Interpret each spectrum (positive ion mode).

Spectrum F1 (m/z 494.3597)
[86.0963] 10 "C5H12N+"; [104.1069] 100 "C5H14NO+"; [124.9998] 6 "C2H6O4P+"; [184.0733] 12 "C5H15NO4P+"; [494.3615] 16 "precursor"
What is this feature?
Lipid LPC O-17:1 (C25H52NO6P, [M+H]+); chains and positions are not fixed. Estimated probability 0.92. tR 4.3 min.

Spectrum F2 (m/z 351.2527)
[67.0545] 4 "C5H7+"; [69.0702] 4 "C5H9+"; [81.0700] 12 "C6H9+"; [95.0855] 10 "C7H11+"; [109.1011] 7 "C8H13+"; [111.0440] 11 "C6H7O2+"; [121.1012] 6 "C9H13+"; [125.0596] 5 "C7H9O2+"; [135.1167] 4 "C10H15+"; [137.0596] 100 "C8H9O2+"; [147.1166] 5 "C11H15+"; [149.0962] 4 "C10H13O+"; [161.0961] 6 "C11H13O+ loss of C10H22O3"; [175.1117] 5 "C12H15O+ loss of C9H20O3"; [287.2359] 6 "C20H31O+ loss of CH2O2 + H2O"; [305.2463] 6 "C20H33O2+ loss of CH2O2"; [315.2317] 4 "C21H31O2+ loss of 2 H2O"; [333.2418] 44 "C21H33O3+ loss of H2O"; [351.2529] 8 "precursor"
Annotation?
The ion is C21H35O4+. Estimated probability 1.00. tR 4.4 min.

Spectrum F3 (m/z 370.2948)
[71.0857] 13 "C5H11+"; [81.0700] 6 "C6H9+"; [89.0597] 5; [95.0855] 6 "C7H11+"; [99.0804] 13 "C6H11O+"; [109.0647] 6 "C7H9O+"; [165.1273] 32 "C11H17O+"; [181.1585] 9 "C12H21O+ loss of C9H19NO3"; [251.1637] 5; [261.2209] 13 "C18H29O+ loss of C3H11NO3"; [279.2313] 6 "C18H31O2+ loss of C3H9NO2"; [289.2155] 47 "C19H29O2+ loss of C2H11NO2"; [290.2188] 4; [307.2259] 100 "C19H31O3+ loss of C2H9NO"; [308.2293] 10
Best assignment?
Ion C21H40NO4+, likely [M+NH4]+ of C21H36O4; structure open. Estimated probability 0.94. tR 4.2 min.

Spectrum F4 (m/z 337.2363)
[55.0548] 6 "C4H7+"; [67.0545] 16 "C5H7+"; [69.0701] 20 "C5H9+"; [79.0543] 17 "C6H7+"; [80.9479] 20; [81.0700] 33 "C6H9+"; [91.0541] 14 "C7H7+"; [93.0698] 36 "C7H9+"; [95.0489] 17 "C6H7O+"; [95.0856] 26 "C7H11+"; [105.0695] 18 "C8H9+"; [107.0857] 11 "C8H11+"; [117.0698] 16 "C9H9+"; [119.0856] 12 "C9H11+"; [121.0646] 25 "C8H9O+"; [123.0806] 6 "C8H11O+"; [131.0854] 7 "C10H11+"; [133.1012] 13 "C10H13+"; [135.0802] 15 "C9H11O+"; [147.0805] 7 "C10H11O+ loss of C10H22O3"; [151.1120] 31 "C10H15O+ loss of C10H18O3"; [153.0906] 14 "C9H13O2+ loss of C11H20O2"; [161.0961] 7 "C11H13O+ loss of C9H20O3"; [217.1588] 7 "C15H21O+ loss of C5H12O3"; [296.1491] 6; [301.2150] 17 "C20H29O2+ loss of 2 H2O"; [319.2265] 50 "C20H31O3+ loss of H2O"; [337.2363] 100 "precursor"
Best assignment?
Level 3: related to FA 18:3;O, with +C2H2O (+42.0106 Da). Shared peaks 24, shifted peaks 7. Formula C20H32O4, [M+H]+. The formula is firmer than the structure. tR 4.1 min.

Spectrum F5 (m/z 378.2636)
[67.0546] 87 "C5H7+"; [79.0544] 72 "C6H7+"; [81.0700] 62 "C6H9+"; [91.0542] 100 "C7H7+"; [93.0699] 82 "C7H9+"; [95.0492] 39 "C6H7O+"; [95.0856] 50 "C7H11+"; [105.0699] 83 "C8H9+"; [107.0490] 27 "C7H7O+"; [107.0856] 43 "C8H11+"; [117.0698] 67 "C9H9+"; [119.0856] 68 "C9H11+"; [121.1010] 26 "C9H13+"; [129.0699] 60 "C10H9+"; [131.0855] 92 "C10H11+"; [133.1012] 38 "C10H13+"; [135.0800] 30 "C9H11O+"; [141.0700] 31 "C11H9+"; [143.0857] 55 "C11H11+"; [145.1015] 60 "C11H13+"; [147.0805] 50 "C10H11O+"; [155.0854] 38 "C12H11+"; [157.1013] 39 "C12H13+"; [159.0804] 27 "C11H11O+"; [159.1169] 24 "C12H15+"; [169.1013] 41 "C13H13+"; [173.0963] 31 "C12H13O+"; [187.1117] 22 "C13H15O+ loss of C9H21NO3"
What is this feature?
The ion is C22H36NO4+. Estimated probability 1.00. tR 4.2 min.

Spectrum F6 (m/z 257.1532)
[58.0656] 24; [80.9479] 14; [83.0854] 7 "C6H11+ loss of C11H10O2"; [86.0968] 8; [89.0598] 100; [91.0545] 9 "C7H7+ loss of C10H14O2"; [93.0700] 31 "C7H9+ loss of C10H12O2"; [95.0491] 30 "C6H7O+ loss of C11H14O"; [95.0852] 11 "C7H11+ loss of C10H10O2"; [105.0696] 12 "C8H9+ loss of C9H12O2"; [107.0856] 12 "C8H11+ loss of C9H10O2"; [109.0647] 13 "C7H9O+ loss of C10H12O"; [119.0856] 12 "C9H11+ loss of C8H10O2"; [133.0859] 37; [133.1015] 14 "C10H13+ loss of C7H8O2"; [135.0812] 9 "C9H11O+ loss of C8H10O"; [145.1017] 7 "C11H13+ loss of C6H8O2"; [147.0805] 58 "C10H11O+ loss of C7H10O"; [157.1015] 7 "C12H13+ loss of C5H8O2"; [161.0963] 8 "C11H13O+ loss of C6H8O"; [169.1000] 8; [173.1322] 12 "C13H17+ loss of C4H4O2"; [197.1319] 11 "C15H17+ loss of C2H4O2"; [225.1275] 10 "C16H17O+ loss of CH4O"; [229.1230] 13 "C15H17O2+ loss of C2H4"; [239.1477] 38; [240.1534] 10; [257.1535] 44 "precursor"
What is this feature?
The ion is C17H21O2+. Estimated probability 0.99. tR 4.2 min.

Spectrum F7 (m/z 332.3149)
[56.0499] 7 "C3H6N+"; [57.0704] 5 "C4H9+"; [58.0655] 7 "C3H8N+"; [71.0856] 4 "C5H11+"; [74.0602] 7 "C3H8NO+"; [88.0756] 11 "C4H10NO+"; [91.0541] 9 "C7H7+"; [118.0861] 6 "C5H12NO2+"; [122.0812] 10 "C4H12NO3+"; [149.0590] 3; [240.2677] 4 "C16H34N+ loss of C3H8O3"; [284.2940] 39 "C18H38NO+ loss of CH4O2"; [285.2961] 3; [314.3040] 3 "C19H40NO2+ loss of H2O"; [332.3145] 100 "precursor"
What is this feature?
The ion is C19H42NO3+. Estimated probability 0.97. tR 4.2 min.

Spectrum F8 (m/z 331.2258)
[67.0545] 7 "C5H7+"; [71.0858] 14 "C5H11+"; [79.0543] 16 "C6H7+"; [81.0700] 8 "C6H9+"; [91.0542] 9 "C7H7+"; [95.0855] 7 "C7H11+"; [97.0650] 7 "C6H9O+"; [99.0805] 7 "C6H11O+"; [105.0699] 9 "C8H9+"; [121.0649] 12 "C8H9O+"; [131.0854] 8 "C10H11+"; [145.1011] 7 "C11H13+ loss of C10H18O3"; [149.0598] 7 "C9H9O2+ loss of C12H22O"; [151.1119] 9 "C10H15O+ loss of C11H16O2"; [153.0910] 100 "C9H13O2+ loss of C12H18O"; [163.1117] 51 "C11H15O+ loss of C10H16O2"; [165.1274] 73 "C11H17O+ loss of C10H14O2"; [179.1432] 9 "C12H19O+ loss of C9H12O2"; [205.1224] 9 "C13H17O2+ loss of C8H14O"; [215.1432] 11 "C15H19O+ loss of C6H12O2"; [233.1543] 7 "C15H21O2+ loss of C6H10O"; [313.2157] 9 "C21H29O2+ loss of H2O"; [331.2261] 17 "precursor"
What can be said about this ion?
The ion is C21H31O3+. Estimated probability 0.99. tR 4.3 min.

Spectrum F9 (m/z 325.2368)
[67.0546] 7 "C5H7+"; [69.0701] 11 "C5H9+"; [71.0858] 28 "C5H11+"; [81.0699] 17 "C6H9+"; [93.0698] 10 "C7H9+"; [95.0854] 18 "C7H11+"; [99.0804] 24 "C6H11O+"; [105.0698] 8 "C8H9+"; [107.0854] 11 "C8H11+"; [109.0647] 17 "C7H9O+"; [109.1011] 8 "C8H13+"; [119.0855] 9 "C9H11+"; [121.1010] 9 "C9H13+"; [131.0854] 6 "C10H11+ loss of C9H22O4"; [133.1011] 6 "C10H13+ loss of C9H20O4"; [137.0961] 8 "C9H13O+ loss of C10H20O3"; [139.1118] 8; [147.1169] 7 "C11H15+ loss of C8H18O4"; [161.1322] 6 "C12H17+ loss of C7H16O4"; [165.1274] 66 "C11H17O+ loss of C8H16O3"; [177.1272] 6 "C12H17O+ loss of C7H16O3"; [181.1586] 17 "C12H21O+ loss of C7H12O3"; [251.1635] 9; [261.2209] 24 "C18H29O+ loss of CH2O2 + H2O"; [279.2315] 6 "C18H31O2+ loss of CH2O2"; [289.2156] 49 "C19H29O2+ loss of 2 H2O"; [307.2260] 100 "C19H31O3+ loss of H2O"; [308.2290] 11
Identity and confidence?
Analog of FA 18:2;O; mass difference +27.9949, +CO. 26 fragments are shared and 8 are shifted. Formula C19H32O4, [M+H]+. Treat the relationship as a lead only. tR 4.2 min.

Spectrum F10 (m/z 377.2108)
[79.0543] 47 "C6H7+"; [81.0699] 56 "C6H9+"; [91.0542] 53 "C7H7+"; [93.0700] 51 "C7H9+"; [95.0491] 75 "C6H7O+"; [95.0855] 39 "C7H11+"; [105.0699] 80 "C8H9+"; [107.0855] 39 "C8H11+"; [117.0697] 43 "C9H9+"; [119.0853] 49 "C9H11+"; [131.0854] 37 "C10H11+"; [133.1010] 59 "C10H13+"; [135.0804] 100 "C9H11O+"; [143.0856] 69 "C11H11+"; [145.1015] 49 "C11H13+"; [149.0961] 42 "C10H13O+"; [155.0858] 39 "C12H11+"; [157.1014] 39 "C12H13+"; [159.0801] 74 "C11H11O+"; [161.0954] 42 "C11H13O+"; [163.0752] 90 "C10H11O2+"; [173.0957] 42 "C12H13O+"; [181.1011] 36 "C14H13+ loss of C11H16O3"; [185.0962] 82 "C13H13O+ loss of C12H16O2"; [195.1168] 37 "C15H15+ loss of C10H14O3"; [248.1198] 43 "C18H16O+•"; [261.1275] 47 "C19H17O+ loss of C6H12O2"; [262.1343] 56 "C19H18O+•"
Identity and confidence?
Ion formula probably C25H29O3+. Estimated probability 0.86. tR 4.2 min.

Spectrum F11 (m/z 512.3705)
[86.0964] 12 "C5H12N+"; [104.1069] 100 "C5H14NO+"; [124.9997] 6 "C2H6O4P+"; [184.0732] 16 "C5H15NO4P+"; [512.3707] 13 "precursor"
Identity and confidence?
The ion is C25H55NO7P+. Estimated probability 0.99. tR 4.2 min.

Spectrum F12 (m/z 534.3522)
[86.0964] 14 "C5H12N+"; [104.1069] 100 "C5H14NO+"; [431.2554] 6; [475.2793] 67 "C22H45NaO7P+ loss of C3H9N"; [476.2810] 6; [534.3534] 11 "precursor"
Annotation?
Ion C25H54NNaO7P+, likely [M+Na]+ of C25H54NO7P; structure open. Estimated probability 0.99. tR 4.2 min.
Candidates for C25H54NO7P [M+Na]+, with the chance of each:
  1-O-(2-methoxyhexadecyl)-glycerol-3-phosphocholine, CCCCCCCCCCCCCCC(COCC(O)COP(=O)([O-])OCC[N+](C)(C)C)OC: 0.30
  CCCCCCCCCCCCCCCC(C)(O)OCC(O)COP(=O)([O-])OCC[N+](C)(C)C: 0.06
  CCCCCCCCCCCCCCC(O)COCC(COP(=O)([O-])OCC[N+](C)(C)C)OC: 0.06
  something else: 0.58

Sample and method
Source given for the study: environmental samples
MS platform: Q Exactive
Preparation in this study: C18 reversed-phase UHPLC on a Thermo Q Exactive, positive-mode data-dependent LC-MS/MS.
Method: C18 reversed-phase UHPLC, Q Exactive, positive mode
Data set: EMP 500 Metabolomics
MassIVE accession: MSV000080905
